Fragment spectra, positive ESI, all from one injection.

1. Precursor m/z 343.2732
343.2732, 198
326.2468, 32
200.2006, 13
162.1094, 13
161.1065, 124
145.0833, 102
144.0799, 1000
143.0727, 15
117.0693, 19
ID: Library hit: tryptamine-C12:0; C22H34N2O; [M+H]+; C(C)CCCCCCCCCC(=O)NCCc1c[nH]c2ccccc12. Branching and double-bond position are not determined by this spectrum. tR 12.8 min.
Assigned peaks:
  m/z 343.2732 precursor
  m/z 326.2468 C22H32NO+ (NH3 lost)
  m/z 200.2006 C12H26NO+
  m/z 161.1065 C10H13N2+
  m/z 144.0799 C10H10N+
  m/z 117.0693 C9H9+

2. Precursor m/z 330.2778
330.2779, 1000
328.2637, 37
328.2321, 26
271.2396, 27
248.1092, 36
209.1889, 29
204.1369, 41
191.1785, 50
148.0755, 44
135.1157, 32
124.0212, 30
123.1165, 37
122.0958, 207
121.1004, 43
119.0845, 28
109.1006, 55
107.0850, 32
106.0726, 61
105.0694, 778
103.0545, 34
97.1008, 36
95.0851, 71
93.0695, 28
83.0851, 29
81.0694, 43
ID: Composition C22H36NO+; not identified further. tR 13.3 min.
Assigned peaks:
  m/z 330.2779 precursor
  m/z 204.1369 C13H18NO+
  m/z 191.1785 C14H23+
  m/z 148.0755 C9H10NO+
  m/z 135.1157 C10H15+
  m/z 123.1165 C9H15+
  m/z 122.0958 C8H12N+
  m/z 121.1004 C9H13+
  m/z 109.1006 C8H13+
  m/z 107.0850 C8H11+
  m/z 105.0694 C8H9+
  m/z 103.0545 C8H7+
  m/z 97.1008 C7H13+
  m/z 95.0851 C7H11+
  m/z 81.0694 C6H9+

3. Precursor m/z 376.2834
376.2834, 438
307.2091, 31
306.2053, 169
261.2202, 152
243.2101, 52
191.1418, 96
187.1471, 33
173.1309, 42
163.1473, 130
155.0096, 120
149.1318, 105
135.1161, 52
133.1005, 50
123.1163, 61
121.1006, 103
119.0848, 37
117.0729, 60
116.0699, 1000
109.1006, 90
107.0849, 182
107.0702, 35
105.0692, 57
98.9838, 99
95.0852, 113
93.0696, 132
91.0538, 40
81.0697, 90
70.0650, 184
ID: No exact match. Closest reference: FA 18:3 amide of leucine ([M+H]+ 392.3159), shifted by -16.0313 (-CH4). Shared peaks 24, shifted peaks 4. That gives C23H37NO3 ([M+H]+). The formula is firmer than the structure. tR 12.8 min.
Assigned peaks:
  m/z 376.2834 precursor
  m/z 261.2202 C18H29O+
  m/z 243.2101 C18H27+
  m/z 187.1471 C14H19+
  m/z 163.1473 C12H19+
  m/z 149.1318 C11H17+
  m/z 135.1161 C10H15+
  m/z 133.1005 C10H13+
  m/z 121.1006 C9H13+
  m/z 119.0848 C9H11+
  m/z 116.0699 C5H10NO2+
  m/z 109.1006 C8H13+
  m/z 107.0849 C8H11+
  m/z 105.0692 C8H9+
  m/z 95.0852 C7H11+
  m/z 93.0696 C7H9+
  m/z 91.0538 C7H7+
  m/z 81.0697 C6H9+
  m/z 70.0650 C4H8N+

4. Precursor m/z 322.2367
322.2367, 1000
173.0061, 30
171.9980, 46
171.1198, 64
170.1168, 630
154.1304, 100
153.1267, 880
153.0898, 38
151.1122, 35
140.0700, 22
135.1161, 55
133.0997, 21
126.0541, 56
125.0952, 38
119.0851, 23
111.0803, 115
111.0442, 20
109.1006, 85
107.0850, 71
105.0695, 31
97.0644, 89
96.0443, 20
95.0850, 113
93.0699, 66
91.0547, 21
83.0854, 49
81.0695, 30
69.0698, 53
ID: Composition C19H32NO3+; not identified further. tR 12.6 min.
Assigned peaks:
  m/z 322.2367 precursor
  m/z 170.1168 C9H16NO2+
  m/z 153.1267 C10H17O+
  m/z 153.0898 C9H13O2+
  m/z 151.1122 C10H15O+
  m/z 135.1161 C10H15+
  m/z 126.0541 C6H8NO2+
  m/z 125.0952 C8H13O+
  m/z 111.0803 C7H11O+
  m/z 109.1006 C8H13+
  m/z 107.0850 C8H11+
  m/z 97.0644 C6H9O+
  m/z 95.0850 C7H11+
  m/z 93.0699 C7H9+
  m/z 83.0854 C6H11+
  m/z 69.0698 C5H9+

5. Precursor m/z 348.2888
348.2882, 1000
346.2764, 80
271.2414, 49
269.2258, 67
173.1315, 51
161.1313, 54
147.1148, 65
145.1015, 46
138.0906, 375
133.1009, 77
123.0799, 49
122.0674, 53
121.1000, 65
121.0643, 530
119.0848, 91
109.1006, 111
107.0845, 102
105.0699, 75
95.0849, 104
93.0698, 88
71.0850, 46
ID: Composition C22H38NO2+; not identified further. tR 13.1 min.
Assigned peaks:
  m/z 348.2882 precursor
  m/z 271.2414 C20H31+ (C2H7NO2 lost)
  m/z 269.2258 C20H29+ (C2H9NO2 lost)
  m/z 173.1315 C13H17+
  m/z 161.1313 C12H17+
  m/z 145.1015 C11H13+
  m/z 138.0906 C8H12NO+
  m/z 133.1009 C10H13+
  m/z 123.0799 C8H11O+
  m/z 121.1000 C9H13+
  m/z 121.0643 C8H9O+
  m/z 119.0848 C9H11+
  m/z 109.1006 C8H13+
  m/z 107.0845 C8H11+
  m/z 105.0699 C8H9+
  m/z 95.0849 C7H11+
  m/z 93.0698 C7H9+
  m/z 71.0850 C5H11+

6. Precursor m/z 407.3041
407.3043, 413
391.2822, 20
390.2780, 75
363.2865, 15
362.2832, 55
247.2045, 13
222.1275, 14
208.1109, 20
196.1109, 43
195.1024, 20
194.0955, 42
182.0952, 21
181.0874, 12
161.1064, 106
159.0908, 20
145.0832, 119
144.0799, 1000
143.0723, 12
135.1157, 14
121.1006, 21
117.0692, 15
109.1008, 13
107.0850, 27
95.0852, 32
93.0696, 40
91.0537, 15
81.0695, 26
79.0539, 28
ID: Likely formula C27H38N2O ([M+H]+, ion C27H39N2O+). tR 13.5 min.
Assigned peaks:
  m/z 407.3043 precursor
  m/z 390.2780 C27H36NO+ (NH3 lost)
  m/z 362.2832 C26H36N+ (CH3NO lost)
  m/z 196.1109 C14H14N+
  m/z 194.0955 C14H12N+
  m/z 161.1064 C10H13N2+
  m/z 144.0799 C10H10N+
  m/z 93.0696 C7H9+

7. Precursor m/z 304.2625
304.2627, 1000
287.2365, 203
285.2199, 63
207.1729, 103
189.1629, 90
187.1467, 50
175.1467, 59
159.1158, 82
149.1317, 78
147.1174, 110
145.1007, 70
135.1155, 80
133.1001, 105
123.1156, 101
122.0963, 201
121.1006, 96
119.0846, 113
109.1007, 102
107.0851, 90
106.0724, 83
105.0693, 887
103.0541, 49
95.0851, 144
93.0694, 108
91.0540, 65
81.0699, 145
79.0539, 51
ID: Likely formula C20H33NO ([M+H]+, ion C20H34NO+). tR 13.3 min.
Assigned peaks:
  m/z 304.2627 precursor
  m/z 287.2365 C20H31O+ (NH3 lost)
  m/z 207.1729 C14H23O+ (C6H11N lost)
  m/z 189.1629 C14H21+
  m/z 187.1467 C14H19+
  m/z 159.1158 C12H15+
  m/z 149.1317 C11H17+
  m/z 147.1174 C11H15+
  m/z 145.1007 C11H13+
  m/z 133.1001 C10H13+
  m/z 123.1156 C9H15+
  m/z 122.0963 C8H12N+
  m/z 121.1006 C9H13+
  m/z 119.0846 C9H11+
  m/z 109.1007 C8H13+
  m/z 107.0851 C8H11+
  m/z 105.0693 C8H9+
  m/z 103.0541 C8H7+
  m/z 95.0851 C7H11+
  m/z 93.0694 C7H9+
  m/z 91.0540 C7H7+
  m/z 81.0699 C6H9+
  m/z 79.0539 C6H7+
Chance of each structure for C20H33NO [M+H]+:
  Phenylethylamide 303.3, CCCCCCCCCCCC(=O)NCCc1ccccc1: 26%
  none of these: 74%

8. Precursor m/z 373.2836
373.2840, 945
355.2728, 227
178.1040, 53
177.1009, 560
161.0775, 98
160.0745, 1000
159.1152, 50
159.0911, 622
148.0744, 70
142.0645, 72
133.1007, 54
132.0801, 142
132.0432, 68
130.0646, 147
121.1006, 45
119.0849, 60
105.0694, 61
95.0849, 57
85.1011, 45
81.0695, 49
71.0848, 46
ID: Likely formula C23H36N2O2 ([M+H]+, ion C23H37N2O2+). tR 12.5 min.
Assigned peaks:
  m/z 373.2840 precursor
  m/z 355.2728 C23H35N2O+ (H2O lost)
  m/z 177.1009 C10H13N2O+
  m/z 160.0745 C10H10NO+
  m/z 159.0911 C10H11N2+
  m/z 142.0645 C10H8N+
  m/z 133.1007 C10H13+
  m/z 132.0801 C9H10N+
  m/z 132.0432 C8H6NO+
  m/z 130.0646 C9H8N+
  m/z 121.1006 C9H13+
  m/z 119.0849 C9H11+
  m/z 105.0694 C8H9+
  m/z 95.0849 C7H11+
  m/z 85.1011 C6H13+
  m/z 81.0695 C6H9+
  m/z 71.0848 C5H11+
Chance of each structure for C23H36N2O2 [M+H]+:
  N-[2-(5-hydroxy-1H-indol-3-yl)ethyl]tridecanamide, CCCCCCCCCCCCC(=O)NCCc1c[nH]c2ccc(O)cc12 (in silico): 17%
  none of these: 83%

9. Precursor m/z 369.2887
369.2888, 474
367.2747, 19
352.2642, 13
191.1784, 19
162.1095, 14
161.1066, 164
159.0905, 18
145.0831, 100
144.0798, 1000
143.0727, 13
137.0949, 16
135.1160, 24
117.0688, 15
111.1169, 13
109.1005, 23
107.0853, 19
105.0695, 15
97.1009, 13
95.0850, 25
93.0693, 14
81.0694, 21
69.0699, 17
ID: Composition C24H37N2O+; not identified further. Class: Indoles and derivatives. tR 12.8 min.
Assigned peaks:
  m/z 369.2888 precursor
  m/z 161.1066 C10H13N2+
  m/z 144.0798 C10H10N+

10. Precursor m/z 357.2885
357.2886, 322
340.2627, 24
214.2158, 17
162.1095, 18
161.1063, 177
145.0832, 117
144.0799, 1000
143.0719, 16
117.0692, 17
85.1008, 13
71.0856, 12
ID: Neutral formula C23H36N2O ([M+H]+); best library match tryptamine-C13:0, SMILES CCCCCCCCCCCCC(=O)NCCc1c[nH]c2ccccc12. The spectrum does not place double bonds or branches. Compound class: Organoheterocyclic compounds / Indoles and derivatives. tR 13.4 min.
Assigned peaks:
  m/z 357.2886 precursor
  m/z 340.2627 C23H34NO+ (NH3 lost)
  m/z 214.2158 C13H28NO+
  m/z 161.1063 C10H13N2+
  m/z 144.0799 C10H10N+
  m/z 117.0692 C9H9+

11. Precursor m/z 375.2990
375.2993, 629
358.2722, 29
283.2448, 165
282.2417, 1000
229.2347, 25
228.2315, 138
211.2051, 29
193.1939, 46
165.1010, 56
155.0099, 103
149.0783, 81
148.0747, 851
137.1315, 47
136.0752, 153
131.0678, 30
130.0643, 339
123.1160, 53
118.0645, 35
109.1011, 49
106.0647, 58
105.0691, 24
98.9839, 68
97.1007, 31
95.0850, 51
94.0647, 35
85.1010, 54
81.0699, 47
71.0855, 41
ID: Likely formula C23H38N2O2 ([M+H]+, ion C23H39N2O2+). tR 13.2 min.
Assigned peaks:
  m/z 375.2993 precursor
  m/z 282.2417 C17H32NO2+ (C6H7N lost)
  m/z 228.2315 C14H30NO+
  m/z 193.1939 C14H25+
  m/z 165.1010 C9H13N2O+
  m/z 148.0747 C9H10NO+
  m/z 137.1315 C10H17+
  m/z 136.0752 C8H10NO+
  m/z 130.0643 C9H8N+
  m/z 123.1160 C9H15+
  m/z 109.1011 C8H13+
  m/z 106.0647 C7H8N+
  m/z 95.0850 C7H11+
  m/z 85.1010 C6H13+
  m/z 81.0699 C6H9+
  m/z 71.0855 C5H11+
Chance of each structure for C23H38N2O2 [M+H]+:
  CCCCCCCCCCCCCC(=O)NCCC(=O)c1ccccc1N (in silico): 11%
  none of these: 89%

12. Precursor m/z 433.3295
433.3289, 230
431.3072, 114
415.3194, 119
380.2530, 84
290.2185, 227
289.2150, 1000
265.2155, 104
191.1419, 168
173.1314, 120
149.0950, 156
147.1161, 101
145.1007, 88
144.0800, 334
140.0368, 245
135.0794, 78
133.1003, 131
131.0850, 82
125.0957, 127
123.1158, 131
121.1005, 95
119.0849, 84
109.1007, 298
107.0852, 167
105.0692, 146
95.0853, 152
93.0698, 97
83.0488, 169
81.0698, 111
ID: Composition C27H45O4+; not identified further. tR 13.3 min.
Assigned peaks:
  m/z 433.3289 precursor
  m/z 415.3194 C27H43O3+ (H2O lost)
  m/z 289.2150 C19H29O2+
  m/z 265.2155 C17H29O2+
  m/z 191.1419 C13H19O+
  m/z 173.1314 C13H17+
  m/z 149.0950 C10H13O+
  m/z 147.1161 C11H15+
  m/z 145.1007 C11H13+
  m/z 135.0794 C9H11O+
  m/z 133.1003 C10H13+
  m/z 131.0850 C10H11+
  m/z 125.0957 C8H13O+
  m/z 123.1158 C9H15+
  m/z 121.1005 C9H13+
  m/z 119.0849 C9H11+
  m/z 109.1007 C8H13+
  m/z 107.0852 C8H11+
  m/z 105.0692 C8H9+
  m/z 95.0853 C7H11+
  m/z 93.0698 C7H9+
  m/z 83.0488 C5H7O+
  m/z 81.0698 C6H9+
Chance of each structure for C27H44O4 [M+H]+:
  Gitogenin, CC1CCC2(OC1)OC1CC3C4CCC5CC(O)C(O)CC5(C)C4CCC3(C)C1C2C: 41%
  5beta-spirostan-1beta,3alpha-diol, CC1CCC2(OC1)OC1CC3C4CCC5CC(O)CC(O)C5(C)C4CCC3(C)C1C2C: 4%
  Calcitetrol, C=C1C(=CC=C2CCCC3(C)C2CCC3C(C)CCC(O)C(C)(C)O)CC(O)CC1O: 4%
  Chlorogenin, CC1CCC2(OC1)OC1CC3C4CC(O)C5CC(O)CCC5(C)C4CCC3(C)C1C2C: 4%
  none of these: 47%

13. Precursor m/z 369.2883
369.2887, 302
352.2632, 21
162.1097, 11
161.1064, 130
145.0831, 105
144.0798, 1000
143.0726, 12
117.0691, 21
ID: Likely formula C24H36N2O ([M+H]+, ion C24H37N2O+). tR 13.4 min.
Assigned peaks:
  m/z 369.2887 precursor
  m/z 161.1064 C10H13N2+
  m/z 144.0798 C10H10N+

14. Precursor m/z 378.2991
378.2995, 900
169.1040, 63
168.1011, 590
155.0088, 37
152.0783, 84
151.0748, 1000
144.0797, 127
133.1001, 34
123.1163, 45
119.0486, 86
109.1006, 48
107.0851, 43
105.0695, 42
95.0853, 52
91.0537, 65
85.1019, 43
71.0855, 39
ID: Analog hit: 3-hydroxytetradecanoyl 3-methoxytyramine | CCCCCCCCCCCC(O)CC(=O)NCCc1ccc(O)c(OC)c1 | [M+H-H2O]+ | delta +2.0157 | +H2. 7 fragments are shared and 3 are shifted. That gives C23H40NO3+. Reads as two more hydrogens (a reduced form). Treat the relationship as a lead only. tR 12.5 min.
Assigned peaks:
  m/z 378.2995 precursor
  m/z 168.1011 C9H14NO2+
  m/z 151.0748 C9H11O2+
  m/z 123.1163 C9H15+
  m/z 119.0486 C8H7O+
  m/z 109.1006 C8H13+
  m/z 107.0851 C8H11+
  m/z 95.0853 C7H11+
  m/z 91.0537 C7H7+
  m/z 85.1019 C6H13+
  m/z 71.0855 C5H11+

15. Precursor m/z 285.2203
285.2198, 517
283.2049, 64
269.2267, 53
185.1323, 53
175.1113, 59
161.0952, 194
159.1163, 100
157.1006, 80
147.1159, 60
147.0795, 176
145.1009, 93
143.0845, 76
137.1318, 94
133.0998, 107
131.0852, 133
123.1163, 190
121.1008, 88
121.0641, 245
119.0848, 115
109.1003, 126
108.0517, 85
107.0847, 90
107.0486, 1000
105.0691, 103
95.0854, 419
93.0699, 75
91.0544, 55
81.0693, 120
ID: Composition C20H29O+; not identified further. tR 13.0 min.
Assigned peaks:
  m/z 285.2198 precursor
  m/z 185.1323 C14H17+
  m/z 175.1113 C12H15O+
  m/z 161.0952 C11H13O+
  m/z 159.1163 C12H15+
  m/z 157.1006 C12H13+
  m/z 147.1159 C11H15+
  m/z 147.0795 C10H11O+
  m/z 145.1009 C11H13+
  m/z 143.0845 C11H11+
  m/z 137.1318 C10H17+
  m/z 131.0852 C10H11+
  m/z 123.1163 C9H15+
  m/z 121.1008 C9H13+
  m/z 121.0641 C8H9O+
  m/z 119.0848 C9H11+
  m/z 109.1003 C8H13+
  m/z 107.0847 C8H11+
  m/z 107.0486 C7H7O+
  m/z 105.0691 C8H9+
  m/z 95.0854 C7H11+
  m/z 93.0699 C7H9+
  m/z 91.0544 C7H7+
  m/z 81.0693 C6H9+

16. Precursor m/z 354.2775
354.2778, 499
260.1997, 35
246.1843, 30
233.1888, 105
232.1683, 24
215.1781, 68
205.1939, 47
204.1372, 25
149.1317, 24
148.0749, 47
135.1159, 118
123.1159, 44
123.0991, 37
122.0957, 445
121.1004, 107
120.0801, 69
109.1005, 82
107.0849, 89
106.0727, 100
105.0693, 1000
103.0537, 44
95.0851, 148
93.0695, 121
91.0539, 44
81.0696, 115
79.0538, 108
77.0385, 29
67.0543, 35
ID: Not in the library, but it fragments like FA 18:3 amide of phenethylamine offset by -28.0313 = -C2H4. (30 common, 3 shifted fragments) That gives C24H35NO ([M+H]+). Reads as C2H4 fewer (chain two carbons shorter). tR 13.2 min.
Assigned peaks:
  m/z 354.2778 precursor
  m/z 260.1997 C17H26NO+ (C7H10 lost)
  m/z 246.1843 C16H24NO+
  m/z 233.1888 C16H25O+
  m/z 232.1683 C15H22NO+
  m/z 215.1781 C16H23+
  m/z 204.1372 C13H18NO+
  m/z 149.1317 C11H17+
  m/z 148.0749 C9H10NO+
  m/z 135.1159 C10H15+
  m/z 123.1159 C9H15+
  m/z 122.0957 C8H12N+
  m/z 121.1004 C9H13+
  m/z 120.0801 C8H10N+
  m/z 109.1005 C8H13+
  m/z 107.0849 C8H11+
  m/z 105.0693 C8H9+
  m/z 103.0537 C8H7+
  m/z 95.0851 C7H11+
  m/z 93.0695 C7H9+
  m/z 91.0539 C7H7+
  m/z 81.0696 C6H9+
  m/z 79.0538 C6H7+
  m/z 77.0385 C6H5+
  m/z 67.0543 C5H7+

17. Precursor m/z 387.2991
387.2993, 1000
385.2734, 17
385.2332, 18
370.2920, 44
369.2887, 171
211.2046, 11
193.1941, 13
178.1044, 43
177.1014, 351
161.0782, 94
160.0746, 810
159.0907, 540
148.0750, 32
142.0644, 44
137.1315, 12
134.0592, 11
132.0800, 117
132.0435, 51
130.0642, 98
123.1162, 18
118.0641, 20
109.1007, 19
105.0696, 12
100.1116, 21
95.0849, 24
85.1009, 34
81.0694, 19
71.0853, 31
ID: Likely formula C24H38N2O2 ([M+H]+, ion C24H39N2O2+). Class: Indoles and derivatives. tR 12.9 min.
Assigned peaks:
  m/z 387.2993 precursor
  m/z 369.2887 C24H37N2O+ (H2O lost)
  m/z 177.1014 C10H13N2O+
  m/z 160.0746 C10H10NO+
  m/z 159.0907 C10H11N2+
  m/z 148.0750 C9H10NO+
  m/z 142.0644 C10H8N+
  m/z 132.0800 C9H10N+
  m/z 132.0435 C8H6NO+
  m/z 130.0642 C9H8N+
  m/z 85.1009 C6H13+
Chance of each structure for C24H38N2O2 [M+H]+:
  N-[2-(5-hydroxy-1H-indol-3-yl)ethyl]tetradecanamide, CCCCCCCCCCCCCC(=O)NCCc1c[nH]c2ccc(O)cc12 (in silico): 11%
  none of these: 89%

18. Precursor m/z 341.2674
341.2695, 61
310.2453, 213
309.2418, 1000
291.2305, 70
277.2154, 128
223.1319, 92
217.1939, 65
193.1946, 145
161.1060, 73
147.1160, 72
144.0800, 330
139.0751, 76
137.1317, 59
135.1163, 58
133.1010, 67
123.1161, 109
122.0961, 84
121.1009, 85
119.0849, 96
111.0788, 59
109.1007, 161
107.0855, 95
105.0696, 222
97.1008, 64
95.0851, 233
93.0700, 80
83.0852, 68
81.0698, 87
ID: Likely formula C20H36O4 ([M+H]+, ion C20H37O4+). tR 12.6 min.
Assigned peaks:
  m/z 341.2695 precursor
  m/z 309.2418 C19H33O3+ (CH4O lost)
  m/z 291.2305 C19H31O2+ (CH6O2 lost)
  m/z 277.2154 C18H29O2+ (C2H8O2 lost)
  m/z 193.1946 C14H25+
  m/z 147.1160 C11H15+
  m/z 139.0751 C8H11O2+
  m/z 137.1317 C10H17+
  m/z 135.1163 C10H15+
  m/z 133.1010 C10H13+
  m/z 123.1161 C9H15+
  m/z 121.1009 C9H13+
  m/z 119.0849 C9H11+
  m/z 109.1007 C8H13+
  m/z 107.0855 C8H11+
  m/z 105.0696 C8H9+
  m/z 97.1008 C7H13+
  m/z 95.0851 C7H11+
  m/z 93.0700 C7H9+
  m/z 83.0852 C6H11+
  m/z 81.0698 C6H9+

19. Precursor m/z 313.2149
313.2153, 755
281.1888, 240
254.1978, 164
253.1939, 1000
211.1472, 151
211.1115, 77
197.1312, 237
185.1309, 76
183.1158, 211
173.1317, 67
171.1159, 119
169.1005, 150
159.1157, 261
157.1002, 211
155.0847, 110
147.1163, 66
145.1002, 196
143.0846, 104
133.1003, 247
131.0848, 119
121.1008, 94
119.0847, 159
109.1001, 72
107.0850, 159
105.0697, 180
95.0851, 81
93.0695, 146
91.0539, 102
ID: Composition C21H29O2+; not identified further. tR 12.7 min.
Assigned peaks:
  m/z 313.2153 precursor
  m/z 281.1888 C20H25O+ (CH4O lost)
  m/z 253.1939 C19H25+ (C2H4O2 lost)
  m/z 211.1472 C16H19+
  m/z 211.1115 C15H15O+
  m/z 197.1312 C15H17+
  m/z 183.1158 C14H15+
  m/z 173.1317 C13H17+
  m/z 171.1159 C13H15+
  m/z 169.1005 C13H13+
  m/z 159.1157 C12H15+
  m/z 157.1002 C12H13+
  m/z 155.0847 C12H11+
  m/z 147.1163 C11H15+
  m/z 145.1002 C11H13+
  m/z 143.0846 C11H11+
  m/z 133.1003 C10H13+
  m/z 131.0848 C10H11+
  m/z 121.1008 C9H13+
  m/z 119.0847 C9H11+
  m/z 109.1001 C8H13+
  m/z 107.0850 C8H11+
  m/z 105.0697 C8H9+
  m/z 95.0851 C7H11+
  m/z 93.0695 C7H9+
  m/z 91.0539 C7H7+

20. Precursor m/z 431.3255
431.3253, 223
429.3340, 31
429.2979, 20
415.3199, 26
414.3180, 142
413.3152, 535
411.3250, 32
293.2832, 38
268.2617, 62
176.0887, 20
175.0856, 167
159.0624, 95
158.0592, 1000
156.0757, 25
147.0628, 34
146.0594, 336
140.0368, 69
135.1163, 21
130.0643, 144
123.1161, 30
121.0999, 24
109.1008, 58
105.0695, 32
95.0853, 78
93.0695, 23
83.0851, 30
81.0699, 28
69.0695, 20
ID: Likely formula C26H42N2O3 ([M+H]+, ion C26H43N2O3+). tR 12.8 min.
Assigned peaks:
  m/z 431.3253 precursor
  m/z 413.3152 C26H41N2O2+ (H2O lost)
  m/z 268.2617 C17H34NO+
  m/z 175.0856 C10H11N2O+
  m/z 158.0592 C10H8NO+
  m/z 146.0594 C9H8NO+
  m/z 130.0643 C9H8N+
  m/z 109.1008 C8H13+
  m/z 95.0853 C7H11+

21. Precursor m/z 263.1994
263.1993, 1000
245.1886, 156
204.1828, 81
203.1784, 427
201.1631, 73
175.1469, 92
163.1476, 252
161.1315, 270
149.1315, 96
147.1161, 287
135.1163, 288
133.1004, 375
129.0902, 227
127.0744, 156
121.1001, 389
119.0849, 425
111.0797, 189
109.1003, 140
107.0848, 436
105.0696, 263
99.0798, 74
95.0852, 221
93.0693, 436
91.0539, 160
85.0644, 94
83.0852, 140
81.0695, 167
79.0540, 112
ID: Composition C17H27O2+; not identified further. tR 13.2 min.
Assigned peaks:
  m/z 263.1993 precursor
  m/z 245.1886 C17H25O+ (H2O lost)
  m/z 203.1784 C15H23+ (C2H4O2 lost)
  m/z 201.1631 C15H21+ (C2H6O2 lost)
  m/z 175.1469 C13H19+ (C4H8O2 lost)
  m/z 163.1476 C12H19+
  m/z 161.1315 C12H17+
  m/z 149.1315 C11H17+
  m/z 147.1161 C11H15+
  m/z 135.1163 C10H15+
  m/z 133.1004 C10H13+
  m/z 129.0902 C7H13O2+
  m/z 127.0744 C7H11O2+
  m/z 121.1001 C9H13+
  m/z 119.0849 C9H11+
  m/z 111.0797 C7H11O+
  m/z 109.1003 C8H13+
  m/z 107.0848 C8H11+
  m/z 105.0696 C8H9+
  m/z 99.0798 C6H11O+
  m/z 95.0852 C7H11+
  m/z 93.0693 C7H9+
  m/z 91.0539 C7H7+
  m/z 85.0644 C5H9O+
  m/z 83.0852 C6H11+
  m/z 81.0695 C6H9+
  m/z 79.0540 C6H7+

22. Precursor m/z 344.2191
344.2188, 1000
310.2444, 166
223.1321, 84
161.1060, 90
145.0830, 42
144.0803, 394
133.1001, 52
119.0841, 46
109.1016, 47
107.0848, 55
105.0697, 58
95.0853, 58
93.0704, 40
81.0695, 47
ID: Composition C19H31NNaO3+; not identified further. This ion alone may not settle the call. tR 12.6 min.
Assigned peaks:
  m/z 344.2188 precursor
  m/z 223.1321 C13H19O3+
  m/z 144.0803 C10H10N+
  m/z 133.1001 C10H13+
  m/z 109.1016 C8H13+
  m/z 107.0848 C8H11+
  m/z 105.0697 C8H9+
  m/z 95.0853 C7H11+
  m/z 93.0704 C7H9+
  m/z 81.0695 C6H9+

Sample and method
Sample origin: Callyspongia (sponge)
Material: frozen sponge tissue
Method: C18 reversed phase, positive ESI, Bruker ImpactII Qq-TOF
Setting: Solomon Islands
Extract: dichloromethane-methanol (1:1)
Data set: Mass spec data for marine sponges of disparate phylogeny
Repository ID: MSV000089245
